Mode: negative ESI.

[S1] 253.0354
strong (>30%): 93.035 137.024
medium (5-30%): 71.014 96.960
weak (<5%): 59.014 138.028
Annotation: Ion C11H9O7-, likely [M-H]- of C11H10O7; structure open. Estimated probability 1.00. Collision energy 27.5.
Peaks:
m/z 71.014 C3H3O2-
m/z 93.035 C6H5O-
m/z 137.024 C7H5O3-
Possible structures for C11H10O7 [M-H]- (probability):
2-(4-hydroxybenzoyl)oxybutanedioic acid, O=C(O)CC(OC(=O)c1ccc(O)cc1)C(=O)O: 0.10
2-(2-hydroxybenzoyl)oxybutanedioic acid, O=C(O)CC(OC(=O)c1ccccc1O)C(=O)O (in silico): 0.05
none of these: 0.85

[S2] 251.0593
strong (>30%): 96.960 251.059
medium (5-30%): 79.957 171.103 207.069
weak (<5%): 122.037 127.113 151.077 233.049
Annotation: Ion C9H15O6S-, likely [M-H]- of C9H16O6S; structure open. Estimated probability 1.00. Collision energy 27.5.
Peaks:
m/z 96.960 HO4S-
m/z 171.103 C9H15O3-
m/z 207.069 C8H15O4S-
m/z 251.059 precursor

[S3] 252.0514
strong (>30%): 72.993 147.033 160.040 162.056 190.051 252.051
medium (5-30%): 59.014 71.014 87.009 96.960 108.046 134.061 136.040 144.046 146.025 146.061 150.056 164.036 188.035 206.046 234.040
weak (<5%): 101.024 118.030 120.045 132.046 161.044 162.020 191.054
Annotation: The ion is C11H10NO6-. Estimated probability 1.00. Collision energy 27.5.
Peaks:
m/z 59.014 C2H3O2-
m/z 71.014 C3H3O2-
m/z 72.993 C2HO3-
m/z 87.009 C3H3O3-
m/z 108.046 C6H6NO-
m/z 118.030 C7H4NO-
m/z 134.061 C8H8NO-
m/z 136.040 C7H6NO2-
m/z 144.046 C9H6NO-
m/z 146.061 C9H8NO-
m/z 147.033 C8H5NO2-•
m/z 150.056 C8H8NO2-
m/z 160.040 C9H6NO2-
m/z 162.056 C9H8NO2-
m/z 164.036 C8H6NO3-
m/z 188.035 C10H6NO3-
m/z 190.051 C10H8NO3-
m/z 206.046 C10H8NO4-
m/z 252.051 precursor

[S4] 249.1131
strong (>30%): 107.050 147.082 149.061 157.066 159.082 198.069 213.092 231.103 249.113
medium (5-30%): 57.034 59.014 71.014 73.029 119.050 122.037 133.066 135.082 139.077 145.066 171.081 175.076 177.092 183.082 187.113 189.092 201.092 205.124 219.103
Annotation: The ion is C14H17O4-. Estimated probability 1.00. Collision energy 27.5.
Peaks:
m/z 57.034 C3H5O-
m/z 59.014 C2H3O2-
m/z 71.014 C3H3O2-
m/z 73.029 C3H5O2-
m/z 107.050 C7H7O-
m/z 119.050 C8H7O-
m/z 133.066 C9H9O-
m/z 135.082 C9H11O-
m/z 139.077 C8H11O2-
m/z 145.066 C10H9O-
m/z 147.082 C10H11O-
m/z 149.061 C9H9O2-
m/z 157.066 C11H9O-
m/z 159.082 C11H11O-
m/z 171.081 C12H11O-
m/z 175.076 C11H11O2-
m/z 177.092 C11H13O2-
m/z 183.082 C13H11O-
m/z 187.113 C13H15O-
m/z 189.092 C12H13O2-
m/z 198.069 C13H10O2-•
m/z 201.092 C13H13O2-
m/z 205.124 C13H17O2-
m/z 213.092 C14H13O2-
m/z 219.103 C13H15O3-
m/z 231.103 C14H15O3-
m/z 249.113 precursor

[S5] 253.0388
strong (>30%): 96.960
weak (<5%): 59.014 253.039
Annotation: Ion C8H13O7S-, likely [M-H]- of C8H14O7S; structure open. Estimated probability 0.92. Collision energy 27.5.
Peaks:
m/z 96.960 HO4S-
m/z 253.039 precursor
Possible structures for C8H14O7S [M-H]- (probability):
CC1(C)OCC(C(OS(=O)(=O)O)C2CO2)O1: 0.08
CCCCCCC12OOC1(O)OS(=O)(=O)O2: 0.05
(2-acetyloxy-3-methylsulfonyloxypropyl) acetate, CC(=O)OCC(COS(C)(=O)=O)OC(C)=O: 0.05
none of these: 0.82

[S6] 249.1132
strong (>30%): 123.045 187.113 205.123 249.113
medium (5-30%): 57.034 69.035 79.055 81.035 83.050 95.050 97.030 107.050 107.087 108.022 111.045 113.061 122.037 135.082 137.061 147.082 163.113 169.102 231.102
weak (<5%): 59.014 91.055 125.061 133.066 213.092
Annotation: The ion is C14H17O4-. Estimated probability 1.00. Collision energy 27.5.
Peaks:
m/z 57.034 C3H5O-
m/z 59.014 C2H3O2-
m/z 69.035 C4H5O-
m/z 79.055 C6H7-
m/z 81.035 C5H5O-
m/z 83.050 C5H7O-
m/z 91.055 C7H7-
m/z 95.050 C6H7O-
m/z 97.030 C5H5O2-
m/z 107.050 C7H7O-
m/z 107.087 C8H11-
m/z 108.022 C6H4O2-•
m/z 111.045 C6H7O2-
m/z 113.061 C6H9O2-
m/z 122.037 C7H6O2-•
m/z 123.045 C7H7O2-
m/z 125.061 C7H9O2-
m/z 133.066 C9H9O-
m/z 135.082 C9H11O-
m/z 137.061 C8H9O2-
m/z 147.082 C10H11O-
m/z 163.113 C11H15O-
m/z 169.102 C13H13-
m/z 187.113 C13H15O-
m/z 205.123 C13H17O2-
m/z 213.092 C14H13O2-
m/z 231.102 C14H15O3-
m/z 249.113 precursor

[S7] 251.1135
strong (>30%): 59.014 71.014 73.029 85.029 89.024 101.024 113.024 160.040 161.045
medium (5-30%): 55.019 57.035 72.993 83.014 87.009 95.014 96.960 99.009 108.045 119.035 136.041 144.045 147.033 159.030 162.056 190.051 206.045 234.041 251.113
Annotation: Ion C10H19O7-, likely [M-H]- of C10H20O7; structure open. Estimated probability 0.96. Collision energy 27.5.
Peaks:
m/z 55.019 C3H3O-
m/z 57.035 C3H5O-
m/z 59.014 C2H3O2-
m/z 71.014 C3H3O2-
m/z 72.993 C2HO3-
m/z 73.029 C3H5O2-
m/z 83.014 C4H3O2-
m/z 85.029 C4H5O2-
m/z 87.009 C3H3O3-
m/z 89.024 C3H5O3-
m/z 95.014 C5H3O2-
m/z 99.009 C4H3O3-
m/z 101.024 C4H5O3-
m/z 113.024 C5H5O3-
m/z 119.035 C4H7O4-
m/z 161.045 C6H9O5-
m/z 251.113 precursor

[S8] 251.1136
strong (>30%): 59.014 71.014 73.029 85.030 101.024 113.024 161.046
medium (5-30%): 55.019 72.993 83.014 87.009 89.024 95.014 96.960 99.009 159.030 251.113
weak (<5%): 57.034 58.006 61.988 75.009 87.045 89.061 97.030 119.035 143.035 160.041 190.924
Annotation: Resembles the [M-H]- spectrum of a known compound (CCCCCOC1(CO)OCC(O)C(O)C1O, m/z 249.1344); the precursor differs by +O -CH2. 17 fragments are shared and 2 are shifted. That gives C10H20O7 ([M-H]-). The formula is firmer than the structure. Collision energy 27.5.
Peaks:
m/z 55.019 C3H3O-
m/z 57.034 C3H5O-
m/z 59.014 C2H3O2-
m/z 71.014 C3H3O2-
m/z 72.993 C2HO3-
m/z 73.029 C3H5O2-
m/z 75.009 C2H3O3-
m/z 83.014 C4H3O2-
m/z 85.030 C4H5O2-
m/z 87.009 C3H3O3-
m/z 87.045 C4H7O2-
m/z 89.024 C3H5O3-
m/z 89.061 C4H9O2-
m/z 95.014 C5H3O2-
m/z 97.030 C5H5O2-
m/z 99.009 C4H3O3-
m/z 101.024 C4H5O3-
m/z 113.024 C5H5O3-
m/z 161.046 C6H9O5-
m/z 251.113 precursor

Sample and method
Source given for the study: Helianthus annuus
Acquired on: Q Exactive
Project: Reference metabolome of Helianthus annuus, several tissues, redundant spectra removed
